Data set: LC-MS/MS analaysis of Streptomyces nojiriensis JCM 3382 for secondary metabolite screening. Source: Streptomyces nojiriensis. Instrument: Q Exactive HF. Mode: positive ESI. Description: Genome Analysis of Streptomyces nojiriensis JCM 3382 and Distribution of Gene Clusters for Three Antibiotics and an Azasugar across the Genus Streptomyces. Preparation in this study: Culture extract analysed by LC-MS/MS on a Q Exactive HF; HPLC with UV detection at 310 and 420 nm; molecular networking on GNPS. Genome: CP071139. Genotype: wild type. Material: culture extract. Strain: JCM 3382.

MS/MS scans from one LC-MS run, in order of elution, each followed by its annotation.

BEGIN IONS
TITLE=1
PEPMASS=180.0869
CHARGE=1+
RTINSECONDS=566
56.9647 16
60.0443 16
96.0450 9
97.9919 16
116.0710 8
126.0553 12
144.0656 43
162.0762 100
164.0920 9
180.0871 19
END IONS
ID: Likely formula C6H13NO5 ([M+H]+, ion C6H14NO5+). (p = 0.96).
Chance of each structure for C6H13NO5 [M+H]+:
- 0.10 Nojirimycin, OCC1NC(O)C(O)C(O)C1O
- 0.05 Glucosamine, NC1C(O)OC(CO)C(O)C1O
- 0.85 something else
Peak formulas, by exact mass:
- m/z 60.0443 C2H6NO+
- m/z 96.0450 C5H6NO+
- m/z 116.0710 C5H10NO2+
- m/z 126.0553 C6H8NO2+
- m/z 144.0656 C6H10NO3+
- m/z 162.0762 C6H12NO4+
- m/z 180.0871 precursor

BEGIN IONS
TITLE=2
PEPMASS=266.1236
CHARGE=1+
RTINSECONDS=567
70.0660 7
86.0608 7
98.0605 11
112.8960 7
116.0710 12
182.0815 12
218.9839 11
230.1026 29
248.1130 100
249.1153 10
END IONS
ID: Likely formula C10H19NO7 ([M+H]+, ion C10H20NO7+). (p = 0.98).
Chance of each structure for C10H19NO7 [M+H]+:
- 0.06 1-[(3-carboxypropyl)amino]-1-deoxy-fructofuranose, O=C(O)CCCNCC1(O)OC(CO)C(O)C1O
- 0.04 O=CC(NCCCC(=O)O)C(O)C(O)C(O)CO (in silico)
- 0.90 something else
Peak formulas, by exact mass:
- m/z 70.0660 C4H8N+
- m/z 86.0608 C4H8NO+
- m/z 98.0605 C5H8NO+
- m/z 116.0710 C5H10NO2+
- m/z 182.0815 C9H12NO3+
- m/z 230.1026 C10H16NO5+
- m/z 248.1130 C10H18NO6+

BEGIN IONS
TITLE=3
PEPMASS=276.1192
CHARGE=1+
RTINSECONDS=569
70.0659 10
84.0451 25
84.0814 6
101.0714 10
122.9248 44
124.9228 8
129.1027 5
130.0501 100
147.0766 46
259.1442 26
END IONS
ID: Composition C10H18N3O6+; not identified further. (p = 1.00).
Peak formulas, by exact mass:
- m/z 70.0659 C4H8N+
- m/z 84.0451 C4H6NO+
- m/z 84.0814 C5H10N+
- m/z 101.0714 C4H9N2O+
- m/z 129.1027 C6H13N2O+
- m/z 130.0501 C5H8NO3+
- m/z 147.0766 C5H11N2O3+

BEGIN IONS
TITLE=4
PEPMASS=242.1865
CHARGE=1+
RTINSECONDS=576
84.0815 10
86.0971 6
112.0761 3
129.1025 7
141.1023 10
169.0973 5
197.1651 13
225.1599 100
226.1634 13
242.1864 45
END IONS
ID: Likely formula C12H23N3O2 ([M+H]+, ion C12H24N3O2+). (p = 0.74).
Chance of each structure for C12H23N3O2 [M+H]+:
- 0.40 3-(4-aminobutyl)-6-(2-methylpropyl)piperazine-2,5-dione, CC(C)CC1NC(=O)C(CCCCN)NC1=O
- 0.10 3-(4-aminobutyl)-6-[(2S)-butan-2-yl]piperazine-2,5-dione, CCC(C)C1NC(=O)C(CCCCN)NC1=O (in silico)
- 0.50 something else
Peak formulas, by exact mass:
- m/z 84.0815 C5H10N+
- m/z 86.0971 C5H12N+
- m/z 129.1025 C6H13N2O+
- m/z 141.1023 C7H13N2O+
- m/z 169.0973 C8H13N2O2+
- m/z 197.1651 C11H21N2O+
- m/z 225.1599 C12H21N2O2+
- m/z 242.1864 precursor

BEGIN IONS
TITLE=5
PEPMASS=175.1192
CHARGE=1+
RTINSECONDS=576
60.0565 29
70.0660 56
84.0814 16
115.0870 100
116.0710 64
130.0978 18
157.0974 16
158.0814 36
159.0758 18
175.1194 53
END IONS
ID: Likely formula C6H14N4O2 ([M+H]+, ion C6H15N4O2+). (p = 0.94).
Chance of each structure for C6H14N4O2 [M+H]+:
- 0.34 Arginine, NC(N)=NCCCC(N)C(=O)O
- 0.66 something else
Peak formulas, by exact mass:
- m/z 70.0660 C4H8N+
- m/z 84.0814 C5H10N+
- m/z 115.0870 C5H11N2O+
- m/z 116.0710 C5H10NO2+
- m/z 130.0978 C5H12N3O+
- m/z 175.1194 precursor

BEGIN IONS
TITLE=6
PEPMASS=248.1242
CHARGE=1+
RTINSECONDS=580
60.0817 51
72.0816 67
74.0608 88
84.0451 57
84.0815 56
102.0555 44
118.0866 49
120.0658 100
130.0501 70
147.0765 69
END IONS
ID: Likely formula C9H17N3O5 ([M+H]+, ion C9H18N3O5+). (p = 0.99).
Peak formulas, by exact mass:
- m/z 60.0817 C3H10N+
- m/z 72.0816 C4H10N+
- m/z 74.0608 C3H8NO+
- m/z 84.0451 C4H6NO+
- m/z 84.0815 C5H10N+
- m/z 102.0555 C4H8NO2+
- m/z 118.0866 C5H12NO2+
- m/z 120.0658 C4H10NO3+
- m/z 130.0501 C5H8NO3+
- m/z 147.0765 C5H11N2O3+

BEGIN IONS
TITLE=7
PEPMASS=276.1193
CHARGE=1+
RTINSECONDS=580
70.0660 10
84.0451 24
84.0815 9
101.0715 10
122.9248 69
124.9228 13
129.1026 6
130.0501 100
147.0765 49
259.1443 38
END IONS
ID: Composition C10H18N3O6+; not identified further. (p = 1.00).
Peak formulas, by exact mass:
- m/z 70.0660 C4H8N+
- m/z 84.0451 C4H6NO+
- m/z 84.0815 C5H10N+
- m/z 101.0715 C4H9N2O+
- m/z 129.1026 C6H13N2O+
- m/z 130.0501 C5H8NO3+
- m/z 147.0765 C5H11N2O3+

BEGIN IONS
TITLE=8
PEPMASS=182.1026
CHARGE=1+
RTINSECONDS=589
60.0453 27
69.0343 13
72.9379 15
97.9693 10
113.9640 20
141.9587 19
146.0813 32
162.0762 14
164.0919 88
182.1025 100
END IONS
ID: Likely formula C6H15NO5 ([M+H]+, ion C6H16NO5+). (p = 0.97).
Chance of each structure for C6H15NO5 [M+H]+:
- 0.12 Glucamine, NCC(O)C(O)C(O)C(O)CO
- 0.12 2-amino-2-deoxy-mannitol, NC(CO)C(O)C(O)C(O)CO
- 0.76 something else
Peak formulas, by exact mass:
- m/z 60.0453 C2H6NO+
- m/z 69.0343 C4H5O+
- m/z 146.0813 C6H12NO3+
- m/z 164.0919 C6H14NO4+
- m/z 182.1025 precursor

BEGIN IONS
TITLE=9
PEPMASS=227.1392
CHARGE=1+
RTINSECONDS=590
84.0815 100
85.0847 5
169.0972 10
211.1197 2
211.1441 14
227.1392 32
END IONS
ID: Likely formula C11H18N2O3 ([M+H]+, ion C11H19N2O3+). Likely class: Carboxylic acids and derivatives. (p = 0.96).
Chance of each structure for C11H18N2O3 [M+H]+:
- 0.19 1-(piperidine-2-carbonyl)pyrrolidine-2-carboxylic acid, O=C(O)C1CCCN1C(=O)C1CCCCN1
- 0.03 CC1(C(=O)N2CCCC2C(=O)O)CCCN1
- 0.78 something else
Peak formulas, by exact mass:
- m/z 84.0815 C5H10N+
- m/z 169.0972 C8H13N2O2+
- m/z 227.1392 precursor

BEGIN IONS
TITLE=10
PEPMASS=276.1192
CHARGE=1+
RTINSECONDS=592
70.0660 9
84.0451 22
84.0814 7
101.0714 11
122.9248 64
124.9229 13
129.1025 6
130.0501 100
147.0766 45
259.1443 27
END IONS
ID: Composition C10H18N3O6+; not identified further. Likely class: Carboxylic acids and derivatives. (p = 1.00).
Peak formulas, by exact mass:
- m/z 70.0660 C4H8N+
- m/z 84.0451 C4H6NO+
- m/z 84.0814 C5H10N+
- m/z 101.0714 C4H9N2O+
- m/z 129.1025 C6H13N2O+
- m/z 130.0501 C5H8NO3+
- m/z 147.0766 C5H11N2O3+

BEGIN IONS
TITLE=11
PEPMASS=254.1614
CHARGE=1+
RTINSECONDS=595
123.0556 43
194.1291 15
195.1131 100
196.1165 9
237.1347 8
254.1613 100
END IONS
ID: Composition C11H20N5O2+; not identified further. (p = 0.99).
Peak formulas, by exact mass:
- m/z 123.0556 C6H7N2O+
- m/z 194.1291 C10H16N3O+
- m/z 195.1131 C10H15N2O2+
- m/z 237.1347 C11H17N4O2+
- m/z 254.1613 precursor

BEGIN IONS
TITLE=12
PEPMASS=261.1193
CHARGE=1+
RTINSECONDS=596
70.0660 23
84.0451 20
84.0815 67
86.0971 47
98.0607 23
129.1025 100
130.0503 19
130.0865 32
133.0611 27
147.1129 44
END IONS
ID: Likely formula C9H16N4O5 ([M+H]+, ion C9H17N4O5+). Likely class: Carboxylic acids and derivatives. (p = 0.97).
Peak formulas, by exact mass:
- m/z 70.0660 C4H8N+
- m/z 84.0451 C4H6NO+
- m/z 84.0815 C5H10N+
- m/z 86.0971 C5H12N+
- m/z 98.0607 C5H8NO+
- m/z 129.1025 C6H13N2O+
- m/z 130.0503 C5H8NO3+
- m/z 130.0865 C6H12NO2+
- m/z 133.0611 C4H9N2O3+
- m/z 147.1129 C6H15N2O2+

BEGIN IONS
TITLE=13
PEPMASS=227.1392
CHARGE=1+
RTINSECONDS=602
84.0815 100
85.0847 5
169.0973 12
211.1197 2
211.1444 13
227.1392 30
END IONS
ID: Likely formula C11H18N2O3 ([M+H]+, ion C11H19N2O3+). (p = 0.96).
Chance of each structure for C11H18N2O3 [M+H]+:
- 0.19 1-(piperidine-2-carbonyl)pyrrolidine-2-carboxylic acid, O=C(O)C1CCCN1C(=O)C1CCCCN1
- 0.03 CC1(C(=O)N2CCCC2C(=O)O)CCCN1
- 0.78 something else
Peak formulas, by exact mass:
- m/z 84.0815 C5H10N+
- m/z 169.0973 C8H13N2O2+
- m/z 227.1392 precursor

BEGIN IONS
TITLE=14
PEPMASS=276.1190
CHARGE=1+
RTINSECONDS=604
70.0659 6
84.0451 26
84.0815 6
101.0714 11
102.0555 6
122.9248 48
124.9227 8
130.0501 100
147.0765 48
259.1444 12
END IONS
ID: Composition C10H18N3O6+; not identified further. (p = 1.00).
Peak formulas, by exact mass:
- m/z 70.0659 C4H8N+
- m/z 84.0451 C4H6NO+
- m/z 84.0815 C5H10N+
- m/z 101.0714 C4H9N2O+
- m/z 102.0555 C4H8NO2+
- m/z 130.0501 C5H8NO3+
- m/z 147.0765 C5H11N2O3+

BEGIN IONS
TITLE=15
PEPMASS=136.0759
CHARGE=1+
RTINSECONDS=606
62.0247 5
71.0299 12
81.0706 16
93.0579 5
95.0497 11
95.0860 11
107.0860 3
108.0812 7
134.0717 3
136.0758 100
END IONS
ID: Composition C8H10NO+; not identified further. (p = 0.93).
Peak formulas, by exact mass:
- m/z 81.0706 C6H9+
- m/z 93.0579 C6H7N+•
- m/z 95.0497 C6H7O+
- m/z 108.0812 C7H10N+
- m/z 136.0758 precursor

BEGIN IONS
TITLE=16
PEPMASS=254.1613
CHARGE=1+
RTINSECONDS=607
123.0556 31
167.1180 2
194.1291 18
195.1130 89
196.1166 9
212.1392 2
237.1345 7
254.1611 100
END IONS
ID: Composition C11H20N5O2+; not identified further. (p = 0.99).
Peak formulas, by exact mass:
- m/z 123.0556 C6H7N2O+
- m/z 194.1291 C10H16N3O+
- m/z 195.1130 C10H15N2O2+
- m/z 237.1345 C11H17N4O2+
- m/z 254.1611 precursor

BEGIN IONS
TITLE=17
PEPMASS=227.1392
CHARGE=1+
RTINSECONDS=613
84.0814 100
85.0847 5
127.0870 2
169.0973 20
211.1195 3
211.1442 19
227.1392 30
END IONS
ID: Likely formula C11H18N2O3 ([M+H]+, ion C11H19N2O3+). (p = 0.96).
Chance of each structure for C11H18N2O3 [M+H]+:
- 0.19 1-(piperidine-2-carbonyl)pyrrolidine-2-carboxylic acid, O=C(O)C1CCCN1C(=O)C1CCCCN1
- 0.03 CC1(C(=O)N2CCCC2C(=O)O)CCCN1
- 0.78 something else
Peak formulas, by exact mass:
- m/z 84.0814 C5H10N+
- m/z 169.0973 C8H13N2O2+
- m/z 227.1392 precursor

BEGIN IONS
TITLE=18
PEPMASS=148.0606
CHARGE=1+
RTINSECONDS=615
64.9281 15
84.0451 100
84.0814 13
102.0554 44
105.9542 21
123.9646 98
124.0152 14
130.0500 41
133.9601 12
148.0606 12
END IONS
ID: glutamic acid, NC(CCC(=O)O)C(=O)O; C5H9NO4, [M+H]+. No standard was run. Likely class: Carboxylic acids and derivatives. (p = 0.94).
Chance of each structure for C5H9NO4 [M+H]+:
- 0.94 glutamic acid, NC(CCC(=O)O)C(=O)O
- 0.06 something else
Peak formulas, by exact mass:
- m/z 84.0451 C4H6NO+
- m/z 102.0554 C4H8NO2+
- m/z 130.0500 C5H8NO3+
- m/z 148.0606 precursor

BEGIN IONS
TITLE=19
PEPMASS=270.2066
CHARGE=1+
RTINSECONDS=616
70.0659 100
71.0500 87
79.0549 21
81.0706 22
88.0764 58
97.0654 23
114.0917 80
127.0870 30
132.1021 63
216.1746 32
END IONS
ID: Composition C15H28NO3+; not identified further. (p = 0.96).
Peak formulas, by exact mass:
- m/z 70.0659 C4H8N+
- m/z 71.0500 C4H7O+
- m/z 79.0549 C6H7+
- m/z 81.0706 C6H9+
- m/z 88.0764 C4H10NO+
- m/z 97.0654 C6H9O+
- m/z 114.0917 C6H12NO+
- m/z 132.1021 C6H14NO2+
- m/z 216.1746 C15H22N+

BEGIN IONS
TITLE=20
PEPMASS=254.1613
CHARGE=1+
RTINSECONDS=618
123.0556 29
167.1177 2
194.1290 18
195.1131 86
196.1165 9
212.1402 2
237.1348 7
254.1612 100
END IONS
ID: Composition C11H20N5O2+; not identified further. (p = 0.99).
Peak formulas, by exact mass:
- m/z 123.0556 C6H7N2O+
- m/z 194.1290 C10H16N3O+
- m/z 195.1131 C10H15N2O2+
- m/z 237.1348 C11H17N4O2+
- m/z 254.1612 precursor

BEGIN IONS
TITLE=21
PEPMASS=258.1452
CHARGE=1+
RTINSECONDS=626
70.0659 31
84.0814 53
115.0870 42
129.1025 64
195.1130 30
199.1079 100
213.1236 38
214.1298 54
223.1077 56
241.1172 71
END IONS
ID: Composition C11H20N3O4+; not identified further. (p = 0.99).
Peak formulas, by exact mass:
- m/z 70.0659 C4H8N+
- m/z 84.0814 C5H10N+
- m/z 115.0870 C5H11N2O+
- m/z 129.1025 C6H13N2O+
- m/z 195.1130 C10H15N2O2+
- m/z 199.1079 C9H15N2O3+
- m/z 213.1236 C10H17N2O3+
- m/z 223.1077 C11H15N2O3+

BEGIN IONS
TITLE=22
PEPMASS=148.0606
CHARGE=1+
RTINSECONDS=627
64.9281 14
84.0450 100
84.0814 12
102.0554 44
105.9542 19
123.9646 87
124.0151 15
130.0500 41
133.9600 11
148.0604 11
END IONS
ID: glutamic acid, NC(CCC(=O)O)C(=O)O; C5H9NO4, [M+H]+. No standard was run. Likely class: Carboxylic acids and derivatives. (p = 0.94).
Chance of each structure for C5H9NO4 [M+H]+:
- 0.94 glutamic acid, NC(CCC(=O)O)C(=O)O
- 0.06 something else
Peak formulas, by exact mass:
- m/z 84.0450 C4H6NO+
- m/z 102.0554 C4H8NO2+
- m/z 130.0500 C5H8NO3+
- m/z 148.0604 precursor

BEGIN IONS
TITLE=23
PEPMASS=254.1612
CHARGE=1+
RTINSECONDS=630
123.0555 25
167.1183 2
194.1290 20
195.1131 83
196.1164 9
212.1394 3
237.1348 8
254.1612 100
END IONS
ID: Composition C11H20N5O2+; not identified further. (p = 0.99).
Peak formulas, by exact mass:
- m/z 123.0555 C6H7N2O+
- m/z 194.1290 C10H16N3O+
- m/z 195.1131 C10H15N2O2+
- m/z 237.1348 C11H17N4O2+
- m/z 254.1612 precursor

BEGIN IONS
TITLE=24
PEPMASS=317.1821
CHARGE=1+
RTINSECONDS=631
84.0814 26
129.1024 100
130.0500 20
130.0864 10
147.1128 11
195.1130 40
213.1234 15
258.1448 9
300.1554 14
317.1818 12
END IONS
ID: Likely formula C13H24N4O5 ([M+H]+, ion C13H25N4O5+). (p = 0.97).
Peak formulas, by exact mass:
- m/z 84.0814 C5H10N+
- m/z 129.1024 C6H13N2O+
- m/z 130.0500 C5H8NO3+
- m/z 130.0864 C6H12NO2+
- m/z 147.1128 C6H15N2O2+
- m/z 195.1130 C10H15N2O2+
- m/z 213.1234 C10H17N2O3+
- m/z 258.1448 C11H20N3O4+
- m/z 317.1818 precursor

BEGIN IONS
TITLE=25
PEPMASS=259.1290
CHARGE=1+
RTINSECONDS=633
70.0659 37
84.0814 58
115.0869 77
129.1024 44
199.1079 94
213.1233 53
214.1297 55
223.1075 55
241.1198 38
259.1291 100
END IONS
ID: Composition C11H19N2O5+; not identified further. Likely class: Carboxylic acids and derivatives. (p = 0.99).
Chance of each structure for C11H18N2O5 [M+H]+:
- 0.15 NCCCC(NC(=O)CC=CCC(=O)O)C(=O)O (in silico)
- 0.85 something else
Peak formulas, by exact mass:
- m/z 70.0659 C4H8N+
- m/z 84.0814 C5H10N+
- m/z 115.0869 C5H11N2O+
- m/z 129.1024 C6H13N2O+
- m/z 199.1079 C9H15N2O3+
- m/z 213.1233 C10H17N2O3+
- m/z 241.1198 C11H17N2O4+
- m/z 259.1291 precursor

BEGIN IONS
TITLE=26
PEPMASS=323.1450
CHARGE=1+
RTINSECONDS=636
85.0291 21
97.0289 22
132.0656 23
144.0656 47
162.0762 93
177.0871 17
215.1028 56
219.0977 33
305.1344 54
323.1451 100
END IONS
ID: Composition C12H23N2O8+; not identified further. (p = 0.99).
Peak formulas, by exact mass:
- m/z 85.0291 C4H5O2+
- m/z 97.0289 C5H5O2+
- m/z 132.0656 C5H10NO3+
- m/z 144.0656 C6H10NO3+
- m/z 162.0762 C6H12NO4+
- m/z 177.0871 C6H13N2O4+
- m/z 215.1028 C9H15N2O4+
- m/z 219.0977 C8H15N2O5+
- m/z 305.1344 C12H21N2O7+
- m/z 323.1451 precursor

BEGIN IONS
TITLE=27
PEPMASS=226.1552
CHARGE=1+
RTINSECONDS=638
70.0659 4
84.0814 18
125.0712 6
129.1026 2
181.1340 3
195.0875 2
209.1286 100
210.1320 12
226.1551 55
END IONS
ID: Likely formula C11H19N3O2 ([M+H]+, ion C11H20N3O2+). (p = 0.97).
Chance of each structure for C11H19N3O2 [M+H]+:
- 0.40 NCCCCC1NC(=O)C2CCCN2C1=O
- 0.60 something else
Peak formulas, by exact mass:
- m/z 84.0814 C5H10N+
- m/z 125.0712 C6H9N2O+
- m/z 209.1286 C11H17N2O2+
- m/z 226.1551 precursor

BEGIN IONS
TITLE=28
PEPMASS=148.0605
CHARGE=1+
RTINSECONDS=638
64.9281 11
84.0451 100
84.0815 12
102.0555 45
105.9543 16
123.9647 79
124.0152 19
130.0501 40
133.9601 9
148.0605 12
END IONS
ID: glutamic acid, NC(CCC(=O)O)C(=O)O; C5H9NO4, [M+H]+. No standard was run. (p = 0.93).
Chance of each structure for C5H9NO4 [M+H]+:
- 0.93 glutamic acid, NC(CCC(=O)O)C(=O)O
- 0.07 something else
Peak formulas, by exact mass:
- m/z 84.0451 C4H6NO+
- m/z 102.0555 C4H8NO2+
- m/z 130.0501 C5H8NO3+
- m/z 148.0605 precursor

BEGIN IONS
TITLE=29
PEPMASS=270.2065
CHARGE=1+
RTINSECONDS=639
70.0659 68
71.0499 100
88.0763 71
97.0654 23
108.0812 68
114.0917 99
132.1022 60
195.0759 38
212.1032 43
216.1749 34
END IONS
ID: Composition C15H28NO3+; not identified further. (p = 0.96).
Peak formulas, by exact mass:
- m/z 70.0659 C4H8N+
- m/z 71.0499 C4H7O+
- m/z 88.0763 C4H10NO+
- m/z 97.0654 C6H9O+
- m/z 108.0812 C7H10N+
- m/z 114.0917 C6H12NO+
- m/z 132.1022 C6H14NO2+
- m/z 216.1749 C15H22N+

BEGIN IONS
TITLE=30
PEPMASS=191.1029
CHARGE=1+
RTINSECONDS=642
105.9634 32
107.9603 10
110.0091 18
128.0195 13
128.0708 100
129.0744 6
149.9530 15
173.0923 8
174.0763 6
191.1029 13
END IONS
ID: Composition C7H15N2O4+; not identified further. May be an in-source fragment. (p = 0.97).
Peak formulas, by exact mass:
- m/z 128.0708 C6H10NO2+
- m/z 173.0923 C7H13N2O3+
- m/z 174.0763 C7H12NO4+
- m/z 191.1029 precursor
